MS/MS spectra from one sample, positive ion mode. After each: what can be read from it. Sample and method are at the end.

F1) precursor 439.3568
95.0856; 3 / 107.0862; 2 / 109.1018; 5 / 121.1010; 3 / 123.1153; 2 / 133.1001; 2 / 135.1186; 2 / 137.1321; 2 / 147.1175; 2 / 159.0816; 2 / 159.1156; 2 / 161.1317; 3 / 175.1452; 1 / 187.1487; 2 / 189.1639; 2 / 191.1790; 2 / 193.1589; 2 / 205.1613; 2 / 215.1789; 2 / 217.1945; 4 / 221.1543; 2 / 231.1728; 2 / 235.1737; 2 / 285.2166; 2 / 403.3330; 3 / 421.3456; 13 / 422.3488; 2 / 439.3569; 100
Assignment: The ion is C30H47O2+. Likely class: Prenol lipids. Confidence 1.00. Retention time: 7.1 min.
Fragment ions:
- 95.0856 = C7H11+
- 107.0862 = C8H11+
- 109.1018 = C8H13+
- 137.1321 = C10H17+
- 159.1156 = C12H15+
- 161.1317 = C12H17+
- 187.1487 = C14H19+
- 189.1639 = C14H21+
- 191.1790 = C14H23+
- 193.1589 = C13H21O+
- 215.1789 = C16H23+
- 217.1945 = C16H25+
- 231.1728 = C16H23O+
- 403.3330 = C30H43+ (2 H2O lost)
- 421.3456 = C30H45O+ (H2O lost)
- 439.3569 = precursor

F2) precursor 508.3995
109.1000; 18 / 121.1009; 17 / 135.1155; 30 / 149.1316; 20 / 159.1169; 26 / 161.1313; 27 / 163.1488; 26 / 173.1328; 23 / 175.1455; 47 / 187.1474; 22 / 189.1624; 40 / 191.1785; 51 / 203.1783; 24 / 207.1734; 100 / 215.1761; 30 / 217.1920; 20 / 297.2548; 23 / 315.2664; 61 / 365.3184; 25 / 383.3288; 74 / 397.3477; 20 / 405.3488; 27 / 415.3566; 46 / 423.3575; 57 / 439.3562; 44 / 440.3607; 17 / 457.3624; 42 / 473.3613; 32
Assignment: Ion C30H54NO5+, likely [M+NH4]+ of C30H50O5; structure open. Confidence 0.97. Retention time: 7.0 min.
Fragment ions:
- 109.1000 = C8H13+
- 135.1155 = C10H15+
- 149.1316 = C11H17+
- 159.1169 = C12H15+
- 161.1313 = C12H17+
- 173.1328 = C13H17+
- 187.1474 = C14H19+
- 189.1624 = C14H21+
- 191.1785 = C14H23+
- 203.1783 = C15H23+
- 207.1734 = C14H23O+
- 315.2664 = C22H35O+
- 365.3184 = C27H41+
- 383.3288 = C27H43O+
- 415.3566 = C28H47O2+ (C2H7NO3 lost)
- 473.3613 = C30H49O4+ (H2O + NH3 lost)

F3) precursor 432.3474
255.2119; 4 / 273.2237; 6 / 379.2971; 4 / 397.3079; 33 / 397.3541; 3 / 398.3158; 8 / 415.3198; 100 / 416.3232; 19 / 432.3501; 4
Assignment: Ion C27H46NO3+, likely [M+NH4]+ of C27H42O3; structure open. Likely class: Steroids and steroid derivatives. Confidence 0.96. Retention time: 7.0 min.
Fragment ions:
- 379.2971 = C27H39O+ (2 H2O + NH3 lost)
- 397.3079 = C27H41O2+ (H2O + NH3 lost)
- 415.3198 = C27H43O3+ (NH3 lost)
- 432.3501 = precursor

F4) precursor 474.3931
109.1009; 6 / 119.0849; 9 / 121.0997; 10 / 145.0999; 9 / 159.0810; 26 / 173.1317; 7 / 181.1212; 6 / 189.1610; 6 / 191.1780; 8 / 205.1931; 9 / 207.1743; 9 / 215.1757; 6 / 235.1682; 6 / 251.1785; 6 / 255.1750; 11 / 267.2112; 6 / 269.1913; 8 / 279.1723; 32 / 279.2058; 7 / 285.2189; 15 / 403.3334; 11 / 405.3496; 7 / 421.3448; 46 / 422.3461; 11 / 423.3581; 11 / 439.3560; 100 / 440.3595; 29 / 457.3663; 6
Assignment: Ion C30H52NO3+, likely [M+NH4]+ of C30H48O3; structure open. Confidence 0.96. Retention time: 7.1 min.
Fragment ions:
- 109.1009 = C8H13+
- 119.0849 = C9H11+
- 145.0999 = C11H13+
- 173.1317 = C13H17+
- 181.1212 = C11H17O2+
- 191.1780 = C14H23+
- 205.1931 = C15H25+
- 207.1743 = C14H23O+
- 235.1682 = C15H23O2+
- 251.1785 = C19H23+
- 255.1750 = C18H23O+
- 285.2189 = C20H29O+
- 403.3334 = C30H43+ (H9NO3 lost)
- 421.3448 = C30H45O+ (2 H2O + NH3 lost)
- 439.3560 = C30H47O2+ (H2O + NH3 lost)
- 457.3663 = C30H49O3+ (NH3 lost)

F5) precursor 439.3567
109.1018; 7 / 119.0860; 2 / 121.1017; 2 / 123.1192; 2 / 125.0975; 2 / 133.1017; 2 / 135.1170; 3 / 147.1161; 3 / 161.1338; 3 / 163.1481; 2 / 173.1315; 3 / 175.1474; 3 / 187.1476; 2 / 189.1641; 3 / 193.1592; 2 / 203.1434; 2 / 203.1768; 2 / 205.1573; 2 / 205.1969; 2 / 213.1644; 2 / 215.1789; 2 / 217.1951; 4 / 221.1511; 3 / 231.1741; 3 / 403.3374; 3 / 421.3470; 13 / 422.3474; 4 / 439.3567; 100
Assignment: The ion is C30H47O2+. Likely class: Prenol lipids. Confidence 1.00. Retention time: 7.1 min.
Fragment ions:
- 109.1018 = C8H13+
- 119.0860 = C9H11+
- 135.1170 = C10H15+
- 147.1161 = C11H15+
- 163.1481 = C12H19+
- 173.1315 = C13H17+
- 175.1474 = C13H19+
- 187.1476 = C14H19+
- 189.1641 = C14H21+
- 193.1592 = C13H21O+
- 203.1434 = C14H19O+
- 205.1573 = C14H21O+
- 213.1644 = C16H21+
- 215.1789 = C16H23+
- 217.1951 = C16H25+
- 231.1741 = C16H23O+
- 421.3470 = C30H45O+ (H2O lost)
- 439.3567 = precursor

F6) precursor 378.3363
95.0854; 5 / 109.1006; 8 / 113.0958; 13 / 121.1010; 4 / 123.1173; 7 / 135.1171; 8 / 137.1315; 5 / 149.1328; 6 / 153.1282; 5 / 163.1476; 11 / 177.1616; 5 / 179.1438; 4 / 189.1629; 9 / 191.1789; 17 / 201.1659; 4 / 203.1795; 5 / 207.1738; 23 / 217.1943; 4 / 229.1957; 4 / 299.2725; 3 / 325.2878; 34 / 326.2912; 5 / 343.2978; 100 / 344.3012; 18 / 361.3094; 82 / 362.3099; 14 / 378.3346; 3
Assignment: Ion C24H44NO2+, likely [M+NH4]+ of C24H40O2; structure open. Likely class: Steroids and steroid derivatives. Confidence 0.97. Retention time: 7.1 min.
Fragment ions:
- 95.0854 = C7H11+
- 109.1006 = C8H13+
- 113.0958 = C7H13O+
- 123.1173 = C9H15+
- 135.1171 = C10H15+
- 137.1315 = C10H17+
- 149.1328 = C11H17+
- 163.1476 = C12H19+
- 189.1629 = C14H21+
- 191.1789 = C14H23+
- 203.1795 = C15H23+
- 207.1738 = C14H23O+
- 325.2878 = C24H37+ (2 H2O + NH3 lost)
- 343.2978 = C24H39O+ (H2O + NH3 lost)
- 361.3094 = C24H41O2+ (NH3 lost)
- 378.3346 = precursor
Structure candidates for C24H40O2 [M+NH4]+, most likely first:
- 0.14 Aglaiabbreviatin C, CC(=O)C1CCC2(C)C1CCC1C3(C)CCC(O)C(C)(C)C3CCC12C
- 0.86 none of these

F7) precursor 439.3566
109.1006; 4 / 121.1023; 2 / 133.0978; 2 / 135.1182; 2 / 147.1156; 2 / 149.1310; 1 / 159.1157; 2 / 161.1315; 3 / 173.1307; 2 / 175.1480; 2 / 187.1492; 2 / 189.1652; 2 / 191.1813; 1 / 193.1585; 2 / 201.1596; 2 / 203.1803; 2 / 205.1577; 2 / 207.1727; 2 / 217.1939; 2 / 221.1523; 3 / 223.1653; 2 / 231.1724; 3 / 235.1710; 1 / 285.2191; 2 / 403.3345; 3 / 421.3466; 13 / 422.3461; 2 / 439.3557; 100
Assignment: The ion is C30H47O2+. Likely class: Prenol lipids. Confidence 1.00. Retention time: 7.1 min.
Fragment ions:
- 109.1006 = C8H13+
- 147.1156 = C11H15+
- 149.1310 = C11H17+
- 159.1157 = C12H15+
- 161.1315 = C12H17+
- 173.1307 = C13H17+
- 175.1480 = C13H19+
- 193.1585 = C13H21O+
- 205.1577 = C14H21O+
- 207.1727 = C14H23O+
- 217.1939 = C16H25+
- 221.1523 = C14H21O2+
- 231.1724 = C16H23O+
- 285.2191 = C20H29O+
- 403.3345 = C30H43+ (2 H2O lost)
- 421.3466 = C30H45O+ (H2O lost)
- 439.3557 = precursor

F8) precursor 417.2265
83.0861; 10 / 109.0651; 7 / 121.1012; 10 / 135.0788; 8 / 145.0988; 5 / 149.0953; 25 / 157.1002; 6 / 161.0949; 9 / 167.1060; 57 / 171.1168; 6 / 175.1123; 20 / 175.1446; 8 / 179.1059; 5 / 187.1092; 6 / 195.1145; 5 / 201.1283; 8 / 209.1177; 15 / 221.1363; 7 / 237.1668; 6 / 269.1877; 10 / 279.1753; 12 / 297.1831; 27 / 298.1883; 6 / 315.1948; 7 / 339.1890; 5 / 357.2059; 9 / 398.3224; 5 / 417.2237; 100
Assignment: The ion is C24H33O6+. Confidence 0.93. Retention time: 7.0 min.
Fragment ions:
- 83.0861 = C6H11+
- 109.0651 = C7H9O+
- 149.0953 = C10H13O+
- 157.1002 = C12H13+
- 161.0949 = C11H13O+
- 167.1060 = C10H15O2+
- 171.1168 = C13H15+
- 175.1123 = C12H15O+
- 179.1059 = C11H15O2+
- 209.1177 = C12H17O3+
- 269.1877 = C19H25O+
- 297.1831 = C20H25O2+
- 315.1948 = C20H27O3+
- 357.2059 = C22H29O4+ (C2H4O2 lost)
- 417.2237 = precursor

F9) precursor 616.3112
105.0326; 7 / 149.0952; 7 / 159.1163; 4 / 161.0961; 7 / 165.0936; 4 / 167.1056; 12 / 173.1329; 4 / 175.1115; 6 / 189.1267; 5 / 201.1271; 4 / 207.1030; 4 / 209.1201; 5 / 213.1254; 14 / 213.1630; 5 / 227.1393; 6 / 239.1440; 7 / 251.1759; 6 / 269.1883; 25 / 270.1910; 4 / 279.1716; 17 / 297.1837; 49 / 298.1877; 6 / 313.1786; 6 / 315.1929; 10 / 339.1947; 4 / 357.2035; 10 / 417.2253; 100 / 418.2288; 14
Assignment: Ion C33H46NO10+, likely [M+NH4]+ of C33H42O10; structure open. Confidence 0.93. Retention time: 7.0 min.
Fragment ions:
- 105.0326 = C7H5O+
- 149.0952 = C10H13O+
- 161.0961 = C11H13O+
- 167.1056 = C10H15O2+
- 173.1329 = C13H17+
- 175.1115 = C12H15O+
- 189.1267 = C13H17O+
- 213.1254 = C15H17O+
- 213.1630 = C16H21+
- 269.1883 = C19H25O+
- 279.1716 = C20H23O+
- 297.1837 = C20H25O2+
- 313.1786 = C20H25O3+
- 315.1929 = C20H27O3+
- 339.1947 = C22H27O3+
- 357.2035 = C22H29O4+
- 417.2253 = C24H33O6+

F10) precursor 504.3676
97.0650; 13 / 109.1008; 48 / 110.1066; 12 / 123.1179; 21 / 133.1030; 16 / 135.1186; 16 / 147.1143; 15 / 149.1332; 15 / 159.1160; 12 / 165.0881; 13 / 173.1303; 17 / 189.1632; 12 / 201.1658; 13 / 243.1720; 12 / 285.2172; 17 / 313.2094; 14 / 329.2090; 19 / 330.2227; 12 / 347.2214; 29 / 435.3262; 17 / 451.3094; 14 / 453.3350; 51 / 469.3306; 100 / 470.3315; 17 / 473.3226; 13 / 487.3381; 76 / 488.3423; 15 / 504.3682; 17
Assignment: Ion C30H50NO5+, likely [M+NH4]+ of C30H46O5; structure open. Confidence 0.95. Retention time: 7.2 min.
Fragment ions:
- 97.0650 = C6H9O+
- 109.1008 = C8H13+
- 159.1160 = C12H15+
- 189.1632 = C14H21+
- 243.1720 = C17H23O+
- 329.2090 = C21H29O3+
- 347.2214 = C21H31O4+
- 469.3306 = C30H45O4+ (H2O + NH3 lost)
- 473.3226 = C29H45O5+ (CH5N lost)
- 487.3381 = C30H47O5+ (NH3 lost)
- 504.3682 = precursor

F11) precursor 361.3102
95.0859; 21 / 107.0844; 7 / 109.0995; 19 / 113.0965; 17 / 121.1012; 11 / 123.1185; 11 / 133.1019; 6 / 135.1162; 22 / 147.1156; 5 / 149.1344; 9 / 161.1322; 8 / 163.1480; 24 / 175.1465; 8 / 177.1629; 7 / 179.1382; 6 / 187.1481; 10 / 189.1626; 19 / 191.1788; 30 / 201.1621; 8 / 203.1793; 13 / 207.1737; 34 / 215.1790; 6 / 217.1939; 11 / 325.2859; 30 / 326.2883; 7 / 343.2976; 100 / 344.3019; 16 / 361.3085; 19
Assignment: The ion is C24H41O2+. Confidence 1.00. Retention time: 7.2 min.
Fragment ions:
- 95.0859 = C7H11+
- 107.0844 = C8H11+
- 113.0965 = C7H13O+
- 135.1162 = C10H15+
- 147.1156 = C11H15+
- 161.1322 = C12H17+
- 163.1480 = C12H19+
- 175.1465 = C13H19+
- 177.1629 = C13H21+
- 187.1481 = C14H19+
- 189.1626 = C14H21+
- 191.1788 = C14H23+
- 201.1621 = C15H21+
- 203.1793 = C15H23+
- 207.1737 = C14H23O+
- 215.1790 = C16H23+
- 217.1939 = C16H25+
- 325.2859 = C24H37+ (2 H2O lost)
- 343.2976 = C24H39O+ (H2O lost)
- 361.3085 = precursor

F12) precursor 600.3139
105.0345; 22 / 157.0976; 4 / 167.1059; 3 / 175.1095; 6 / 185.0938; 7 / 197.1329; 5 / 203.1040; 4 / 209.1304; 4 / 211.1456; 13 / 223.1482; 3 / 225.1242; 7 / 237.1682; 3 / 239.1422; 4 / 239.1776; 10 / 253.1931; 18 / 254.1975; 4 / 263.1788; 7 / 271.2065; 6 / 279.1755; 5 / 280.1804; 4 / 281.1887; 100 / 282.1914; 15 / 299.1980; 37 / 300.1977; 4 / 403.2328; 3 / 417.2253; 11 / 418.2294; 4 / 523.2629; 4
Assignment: Ion C33H46NO9+, likely [M+NH4]+ of C33H42O9; structure open. Likely class: Prenol lipids. Confidence 0.97. Retention time: 7.0 min.
Fragment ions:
- 197.1329 = C15H17+
- 239.1422 = C17H19O+
- 239.1776 = C18H23+
- 253.1931 = C19H25+
- 263.1788 = C20H23+
- 271.2065 = C19H27O+
- 281.1887 = C20H25O+
- 299.1980 = C20H27O2+
- 417.2253 = C24H33O6+

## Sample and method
Source given for the study: eudicotyledons
Instrument: Maxis II q-TOF
Preparation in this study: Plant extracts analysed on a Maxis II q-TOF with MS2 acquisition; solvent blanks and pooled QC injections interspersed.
Title: Various plant parts
MassIVE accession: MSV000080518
